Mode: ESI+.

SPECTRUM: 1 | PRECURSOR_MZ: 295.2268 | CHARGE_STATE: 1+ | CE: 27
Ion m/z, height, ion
81.069, 0.86, C6H9+
83.085, 0.64, C6H11+
90.976, 0.51, 
91.054, 0.32, C7H7+
93.069, 0.70, C7H9+
95.085, 1.00, C7H11+
97.101, 0.77, C7H13+ (C11H18O3 lost)
99.080, 0.35, C6H11O+ (C12H20O2 lost)
105.069, 0.43, C8H9+ (C10H22O3 lost)
107.085, 0.69, C8H11+ (C10H20O3 lost)
109.100, 0.80, C8H13+ (C10H18O3 lost)
119.085, 0.77, C9H11+ (C9H20O3 lost)
121.100, 0.90, C9H13+ (C9H18O3 lost)
123.116, 0.37, C9H15+ (C9H16O3 lost)
125.096, 0.47, C8H13O+ (C10H18O2 lost)
133.100, 0.74, C10H13+ (C8H18O3 lost)
135.116, 0.67, C10H15+ (C8H16O3 lost)
147.116, 0.67, C11H15+ (C7H16O3 lost)
149.132, 0.47, C11H17+ (C7H14O3 lost)
151.111, 0.69, C10H15O+ (C8H16O2 lost)
161.131, 0.60, C12H17+ (C6H14O3 lost)
163.147, 0.37, C12H19+ (C6H12O3 lost)
165.127, 0.31, C11H17O+ (C7H14O2 lost)
171.116, 0.33, 
175.147, 0.33, C13H19+ (C5H12O3 lost)
245.225, 0.77, 
263.236, 0.36, 
277.214, 0.66, C18H29O2+ (H2O lost)
Assignment: Composition C18H31O3+; not identified further. RT = 6.0 min

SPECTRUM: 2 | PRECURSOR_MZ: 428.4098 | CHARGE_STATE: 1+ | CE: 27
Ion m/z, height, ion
85.028, 0.13, C4H5O2+
88.075, 0.01, 
166.085, 0.01, 
200.199, 0.53, C12H26NO+
218.210, 0.02, 
255.230, 0.44, C16H31O2+ (C10H23NO lost)
369.297, 0.03, 
428.407, 1.00, precursor
Assignment: Ion formula probably C26H54NO3+. RT = 6.0 min

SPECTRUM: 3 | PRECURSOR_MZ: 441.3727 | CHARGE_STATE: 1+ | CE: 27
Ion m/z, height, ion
81.069, 0.66, C6H9+
93.069, 0.43, C7H9+
95.085, 1.00, C7H11+
105.069, 0.25, C8H9+
107.085, 0.74, C8H11+
109.101, 0.97, C8H13+
119.085, 0.47, C9H11+
121.100, 0.82, C9H13+
123.116, 0.66, C9H15+
133.100, 0.50, C10H13+
135.116, 0.82, C10H15+
137.132, 0.29, C10H17+
145.100, 0.29, C11H13+
147.116, 0.57, C11H15+
149.132, 0.74, C11H17+
159.116, 0.43, C12H15+
161.131, 0.51, C12H17+
163.147, 0.43, C12H19+
173.131, 0.35, C13H17+
175.147, 0.50, C13H19+
177.163, 0.27, C13H21+
187.147, 0.27, C14H19+
189.163, 0.31, C14H21+
201.162, 0.26, C15H21+
203.178, 0.32, C15H23+
215.178, 0.22, C16H23+
423.359, 0.46, C30H47O+ (H2O lost)
441.370, 0.56, precursor
Assignment: Composition C30H49O2+; not identified further. Class: Prenol lipids. RT = 6.0 min

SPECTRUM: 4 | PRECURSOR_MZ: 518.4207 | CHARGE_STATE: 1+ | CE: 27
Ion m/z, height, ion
81.070, 0.62, C6H9+
93.069, 0.40, C7H9+
95.085, 1.00, C7H11+
105.069, 0.35, C8H9+
107.085, 0.82, C8H11+
109.101, 0.92, C8H13+
119.085, 0.55, C9H11+
121.101, 0.85, C9H13+
123.116, 0.61, C9H15+
125.095, 0.25, C8H13O+
133.100, 0.51, C10H13+
135.116, 0.79, C10H15+
137.132, 0.30, C10H17+
145.100, 0.35, C11H13+
147.116, 0.67, C11H15+
149.132, 0.66, C11H17+
159.116, 0.52, C12H15+
161.132, 0.54, C12H17+
163.147, 0.42, C12H19+
173.131, 0.41, C13H17+
175.147, 0.49, C13H19+
187.147, 0.31, C14H19+
189.163, 0.35, C14H21+
199.147, 0.24, C15H19+
201.163, 0.35, C15H21+
203.178, 0.27, C15H23+
213.162, 0.26, C16H21+
215.178, 0.31, C16H23+
Assignment: Composition C32H56NO4+; not identified further. Class: Prenol lipids. RT = 6.0 min

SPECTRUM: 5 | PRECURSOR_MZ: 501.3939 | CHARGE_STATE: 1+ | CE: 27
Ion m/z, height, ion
81.069, 0.70, C6H9+
93.069, 0.51, C7H9+
95.085, 1.00, C7H11+
105.069, 0.32, C8H9+
107.085, 0.90, C8H11+
109.101, 0.95, C8H13+
119.085, 0.57, C9H11+
121.100, 0.84, C9H13+
123.116, 0.64, C9H15+
133.100, 0.51, C10H13+
135.116, 0.73, C10H15+
137.132, 0.34, C10H17+
145.100, 0.38, C11H13+
147.116, 0.59, C11H15+
149.132, 0.64, C11H17+
159.116, 0.55, C12H15+
161.131, 0.54, C12H17+
163.147, 0.39, C12H19+
173.131, 0.41, C13H17+
175.147, 0.46, C13H19+
187.147, 0.34, C14H19+
189.163, 0.28, C14H21+
199.147, 0.26, C15H19+
201.162, 0.30, C15H21+
203.178, 0.22, C15H23+
213.162, 0.24, C16H21+
215.178, 0.26, C16H23+
227.178, 0.21, C17H23+
Assignment: Composition C32H53O4+; not identified further. Class: Prenol lipids. RT = 6.0 min

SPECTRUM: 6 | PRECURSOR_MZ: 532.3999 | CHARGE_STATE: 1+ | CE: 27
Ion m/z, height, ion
81.069, 0.63, C6H9+
83.049, 0.18, C5H7O+
93.069, 0.42, C7H9+
95.085, 0.82, C7H11+
105.069, 0.38, C8H9+
107.085, 0.52, C8H11+
109.101, 0.57, C8H13+
119.085, 0.56, C9H11+
121.100, 0.85, C9H13+
123.116, 0.38, C9H15+
133.100, 0.42, C10H13+
135.116, 0.57, C10H15+
145.100, 0.30, C11H13+
147.116, 1.00, C11H15+
149.132, 0.57, C11H17+
159.116, 0.55, C12H15+
161.131, 0.68, C12H17+
163.147, 0.35, C12H19+
173.131, 0.39, C13H17+
175.147, 0.34, C13H19+
187.147, 0.30, C14H19+
189.163, 0.37, C14H21+
201.162, 0.29, C15H21+
213.162, 0.18, C16H21+
215.178, 0.35, C16H23+
227.178, 0.16, C17H23+
257.225, 0.24, C19H29+
437.339, 0.37, C30H45O2+ (C2H9NO3 lost)
Assignment: Likely formula C32H50O5 ([M+NH4]+, ion C32H54NO5+). RT = 6.1 min

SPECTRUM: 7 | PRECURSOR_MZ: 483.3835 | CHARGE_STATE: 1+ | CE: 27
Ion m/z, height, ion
81.069, 0.64, C6H9+
89.059, 0.34, 
93.069, 0.57, C7H9+
95.085, 1.00, C7H11+
105.069, 0.34, C8H9+
107.085, 0.83, C8H11+
109.101, 0.81, C8H13+
119.085, 0.79, C9H11+
121.100, 0.78, C9H13+
123.116, 0.52, C9H15+
133.085, 0.29, 
133.100, 0.50, C10H13+
135.116, 0.88, C10H15+
145.100, 0.49, C11H13+
147.116, 0.56, C11H15+
149.132, 0.59, C11H17+
159.116, 0.55, C12H15+
161.131, 0.50, C12H17+
163.147, 0.35, C12H19+
173.131, 0.37, C13H17+
175.147, 0.40, C13H19+
187.147, 0.27, C14H19+
189.163, 0.35, C14H21+
199.147, 0.33, C15H19+
201.162, 0.40, C15H21+
213.162, 0.31, C16H21+
423.359, 0.38, C30H47O+ (C2H4O2 lost)
437.215, 0.29, 
Assignment: Likely formula C32H50O3 ([M+H]+, ion C32H51O3+). Class: Prenol lipids. RT = 6.1 min

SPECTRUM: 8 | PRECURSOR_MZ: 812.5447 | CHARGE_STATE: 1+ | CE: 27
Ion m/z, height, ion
86.096, 0.03, 
184.072, 1.00, C5H15NO4P+
629.469, 0.05, 
812.538, 0.03, precursor
Assignment: Composition C44H79NO10P+; not identified further. Class: Glycerophospholipids. RT = 6.1 min

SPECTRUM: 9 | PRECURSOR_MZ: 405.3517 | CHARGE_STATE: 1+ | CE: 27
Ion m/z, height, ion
81.069, 0.14, C6H9+
95.085, 0.20, C7H11+
107.085, 0.13, C8H11+
109.101, 0.16, C8H13+
119.085, 0.12, C9H11+
121.100, 0.14, C9H13+
123.116, 0.12, C9H15+
133.100, 0.09, C10H13+
135.116, 0.11, C10H15+
145.100, 0.08, C11H13+
147.116, 0.12, C11H15+
149.132, 0.11, C11H17+
159.116, 0.13, C12H15+
161.131, 0.10, C12H17+
163.147, 0.09, C12H19+
173.131, 0.11, C13H17+
175.147, 0.09, C13H19+
187.147, 0.09, C14H19+
199.147, 0.10, C15H19+
201.162, 0.10, C15H21+
213.162, 0.11, C16H21+ (C14H24 lost)
215.178, 0.08, C16H23+ (C14H22 lost)
227.178, 0.08, C17H23+ (C13H22 lost)
241.194, 0.08, C18H25+ (C12H20 lost)
255.209, 0.08, C19H27+ (C11H18 lost)
267.209, 0.07, C20H27+ (C10H18 lost)
281.224, 0.08, C21H29+ (C9H16 lost)
405.349, 1.00, precursor
Assignment: Composition C30H45+; not identified further. RT = 6.1 min

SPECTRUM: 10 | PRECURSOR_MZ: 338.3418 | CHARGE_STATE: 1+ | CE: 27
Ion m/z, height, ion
81.069, 0.47, C6H9+
83.085, 0.76, C6H11+
85.101, 0.22, C6H13+
93.069, 0.15, C7H9+
95.085, 0.66, C7H11+
97.064, 0.24, C6H9O+
97.101, 1.00, C7H13+
100.075, 0.30, C5H10NO+
107.085, 0.19, C8H11+
109.101, 0.44, C8H13+
111.080, 0.23, C7H11O+
111.116, 0.51, C8H15+
114.091, 0.36, C6H12NO+
121.100, 0.51, C9H13+
123.116, 0.22, C9H15+
125.095, 0.25, C8H13O+
125.132, 0.15, C9H17+
128.106, 0.26, C7H14NO+
135.116, 0.61, C10H15+
137.131, 0.17, C10H17+
139.111, 0.19, C9H15O+ (C13H29N lost)
142.122, 0.15, C8H16NO+ (C14H28 lost)
149.131, 0.44, C11H17+ (C11H27NO lost)
163.147, 0.24, C12H19+ (C10H25NO lost)
177.163, 0.15, C13H21+ (C9H23NO lost)
303.302, 0.58, C22H39+ (H2O + NH3 lost)
321.313, 0.63, C22H41O+ (NH3 lost)
338.339, 0.98, precursor
Assignment: Composition C22H44NO+; not identified further. Class: Fatty Acyls. RT = 6.1 min

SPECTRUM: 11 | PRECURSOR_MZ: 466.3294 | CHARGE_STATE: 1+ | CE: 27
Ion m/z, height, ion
155.009, 0.07, C3H8O5P+
294.313, 1.00, C20H40N+ (C3H9O6P lost)
312.324, 0.52, C20H42NO+ (C3H7O5P lost)
361.024, 0.03, 
363.021, 0.05, 
392.290, 0.11, C20H43NO4P+ (C3H6O2 lost)
448.315, 0.32, C23H47NO5P+ (H2O lost)
466.326, 0.30, precursor
Assignment: Likely formula C23H48NO6P ([M+H]+, ion C23H49NO6P+). Class: Glycerophospholipids. RT = 6.1 min

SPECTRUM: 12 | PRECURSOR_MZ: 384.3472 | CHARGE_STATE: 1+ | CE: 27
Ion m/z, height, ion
81.069, 0.13, C6H9+
83.085, 0.18, C6H11+
85.101, 0.07, C6H13+
95.085, 0.17, C7H11+
97.101, 0.20, C7H13+
100.075, 0.06, C5H10NO+
107.085, 0.04, C8H11+
109.101, 0.12, C8H13+
111.080, 0.07, C7H11O+
111.116, 0.13, C8H15+
114.091, 0.08, C6H12NO+
121.101, 0.09, C9H13+
123.116, 0.10, C9H15+
125.132, 0.07, C9H17+
128.106, 0.09, C7H14NO+
135.116, 0.16, C10H15+
137.131, 0.06, C10H17+
139.111, 0.04, C9H15O+
142.122, 0.07, C8H16NO+
149.131, 0.10, C11H17+
153.126, 0.05, C10H17O+
156.137, 0.06, C9H18NO+
163.147, 0.09, C12H19+
177.162, 0.04, C13H21+
254.246, 0.04, C16H32NO+ (C7H14O2 lost)
303.302, 0.37, C22H39+ (CH7NO3 lost)
321.313, 0.39, C22H41O+ (CH5NO2 lost)
338.339, 1.00, C22H44NO+ (CH2O2 lost)
Assignment: Likely formula C23H45NO3 ([M+H]+, ion C23H46NO3+). RT = 6.1 min.
Chance of each structure for C23H45NO3 [M+H]+: 23-amino-23-oxotricosanoic acid, NC(=O)CCCCCCCCCCCCCCCCCCCCCC(=O)O (14%); none of these (86%)

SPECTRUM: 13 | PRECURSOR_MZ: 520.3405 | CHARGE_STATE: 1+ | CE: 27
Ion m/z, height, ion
81.069, 0.02, 
95.085, 0.03, 
104.107, 0.07, C5H14NO+
107.085, 0.02, 
184.072, 1.00, C5H15NO4P+
502.327, 0.03, 
520.333, 0.04, precursor
Assignment: Fragments are those of a lysophosphatidylcholine. Mass fits LPC 18:2, C26H50NO7P, as [M+H]+. RT = 6.1 min

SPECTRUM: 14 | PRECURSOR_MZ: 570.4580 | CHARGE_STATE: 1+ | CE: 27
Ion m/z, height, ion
87.043, 0.05, C4H7O2+
89.059, 0.77, C4H9O2+
103.038, 0.03, 
115.857, 0.03, 
133.085, 1.00, C6H13O3+
177.111, 0.39, C8H17O4+
195.058, 0.03, 
221.137, 0.06, C10H21O5+
283.174, 0.04, C12H27O7+
327.200, 0.05, C14H31O8+
348.710, 0.04, 
371.225, 0.35, C16H35O9+ (C13H29N lost)
512.304, 0.07, 
Assignment: Likely formula C29H60O9 ([M+NH4]+, ion C29H64NO9+). Class: Organooxygen compounds. RT = 6.1 min.
Chance of each structure for C29H60O9 [M+NH4]+: CCCCCCCCCCCC(C)OCCOCCOCCOCCOCCOCCOCCOCCO (26%); CCCCCCCCCCCCCOCCOCCOCCOCCOCCOCCOCCOCCO (14%); CCCCCCCCCCC(CC)OCCOCCOCCOCCOCCOCCOCCOCCO (in silico) (4%); CCCCCCC(CCCCCC)OCCOCCOCCOCCOCCOCCOCCOCCO (in silico) (3%); none of these (53%)

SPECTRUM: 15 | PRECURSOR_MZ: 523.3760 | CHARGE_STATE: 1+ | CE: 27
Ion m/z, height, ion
184.072, 0.02, 
463.351, 1.00, C30H48NaO2+ (C2H4O2 lost)
523.372, 0.30, precursor
Assignment: Likely formula C32H52O4 ([M+Na]+, ion C32H52NaO4+). RT = 6.1 min

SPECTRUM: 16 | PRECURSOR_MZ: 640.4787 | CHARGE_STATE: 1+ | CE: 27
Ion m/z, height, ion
81.033, 0.19, C5H5O+
81.070, 0.50, C6H9+
83.085, 0.28, C6H11+
91.054, 0.21, C7H7+
93.069, 0.40, C7H9+
95.049, 0.22, C6H7O+
95.085, 0.45, C7H11+
97.101, 0.46, C7H13+
99.080, 0.18, C6H11O+
107.085, 0.42, C8H11+
109.101, 0.45, C8H13+
119.085, 0.22, C9H11+
121.101, 0.39, C9H13+
125.095, 0.68, C8H13O+
133.100, 0.32, C10H13+
135.116, 0.32, C10H15+
139.111, 0.47, C9H15O+
147.116, 0.32, C11H15+
149.131, 0.24, C11H17+
151.111, 0.31, C10H15O+
161.132, 0.28, C12H17+
171.101, 0.19, C9H15O3+
189.111, 0.37, C9H17O4+
193.121, 0.25, C12H17O2+
211.132, 0.21, C12H19O3+
223.131, 0.40, C13H19O3+
277.214, 1.00, C18H29O2+
293.209, 0.44, C18H29O3+
Assignment: Ion formula probably C36H66NO8+. RT = 6.1 min

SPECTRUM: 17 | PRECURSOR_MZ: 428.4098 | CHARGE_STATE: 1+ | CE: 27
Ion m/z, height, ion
85.028, 0.17, C4H5O2+
88.075, 0.01, 
109.101, 0.01, 
200.200, 0.51, C12H26NO+
218.210, 0.02, C12H28NO2+
255.230, 0.46, C16H31O2+ (C10H23NO lost)
369.297, 0.04, 
428.407, 1.00, precursor
Assignment: Ion formula probably C26H54NO3+. RT = 6.1 min

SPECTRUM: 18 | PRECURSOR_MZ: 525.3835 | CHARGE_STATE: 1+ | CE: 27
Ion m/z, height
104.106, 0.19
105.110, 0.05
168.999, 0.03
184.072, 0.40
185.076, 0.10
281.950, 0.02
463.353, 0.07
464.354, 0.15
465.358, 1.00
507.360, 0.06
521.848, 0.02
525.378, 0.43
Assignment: Not annotated. RT = 6.1 min

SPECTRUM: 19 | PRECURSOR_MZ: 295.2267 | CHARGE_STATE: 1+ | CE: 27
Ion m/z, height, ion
79.054, 0.26, C6H7+
81.070, 0.73, C6H9+
83.085, 0.65, C6H11+
90.976, 0.67, 
91.054, 0.33, C7H7+
93.069, 0.77, C7H9+
95.085, 1.00, C7H11+
97.101, 0.91, C7H13+ (C11H18O3 lost)
99.080, 0.48, C6H11O+ (C12H20O2 lost)
105.069, 0.39, C8H9+ (C10H22O3 lost)
107.085, 0.71, C8H11+ (C10H20O3 lost)
109.101, 0.84, C8H13+ (C10H18O3 lost)
111.080, 0.32, C7H11O+ (C11H20O2 lost)
119.085, 0.51, C9H11+ (C9H20O3 lost)
121.101, 0.72, C9H13+ (C9H18O3 lost)
123.116, 0.37, C9H15+ (C9H16O3 lost)
125.095, 0.42, C8H13O+ (C10H18O2 lost)
133.101, 0.77, C10H13+ (C8H18O3 lost)
135.116, 0.65, C10H15+ (C8H16O3 lost)
147.116, 0.53, C11H15+ (C7H16O3 lost)
149.132, 0.36, C11H17+ (C7H14O3 lost)
151.111, 0.44, C10H15O+ (C8H16O2 lost)
161.132, 0.74, C12H17+ (C6H14O3 lost)
175.147, 0.45, C13H19+ (C5H12O3 lost)
179.141, 0.29, C12H19O+ (C6H12O2 lost)
245.225, 0.73, 
263.235, 0.50, 
277.215, 0.74, C18H29O2+ (H2O lost)
Assignment: Composition C18H31O3+; not identified further. RT = 6.1 min

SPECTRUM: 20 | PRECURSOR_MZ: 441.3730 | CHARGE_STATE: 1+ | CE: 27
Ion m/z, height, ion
81.070, 0.54, C6H9+
93.069, 0.41, C7H9+
95.085, 0.93, C7H11+
105.069, 0.26, C8H9+
107.085, 0.77, C8H11+
109.101, 1.00, C8H13+
119.085, 0.42, C9H11+
121.101, 0.83, C9H13+
123.116, 0.57, C9H15+
133.101, 0.46, C10H13+
135.116, 0.85, C10H15+
137.132, 0.33, C10H17+
145.100, 0.27, C11H13+
147.116, 0.55, C11H15+
149.132, 0.75, C11H17+
159.116, 0.42, C12H15+
161.132, 0.49, C12H17+
163.147, 0.39, C12H19+
173.131, 0.40, C13H17+
175.147, 0.46, C13H19+
177.163, 0.31, C13H21+
187.147, 0.27, C14H19+
189.163, 0.36, C14H21+
201.162, 0.28, C15H21+
203.178, 0.31, C15H23+
215.178, 0.27, C16H23+
423.359, 0.43, C30H47O+ (H2O lost)
441.370, 0.53, precursor
Assignment: Composition C30H49O2+; not identified further. Class: Prenol lipids. RT = 6.2 min

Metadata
Organism or sample type: Helicoverpa armigera
MS platform: Thermo Fusion Tribrid Orbitrap
This injection: medium: artificial diet; method: positive mode; time: early response (0.5-6 h); material: whole larvae; treatment: artificial diet with rCanPI-7 protease inhibitor; sample source: Early
Study: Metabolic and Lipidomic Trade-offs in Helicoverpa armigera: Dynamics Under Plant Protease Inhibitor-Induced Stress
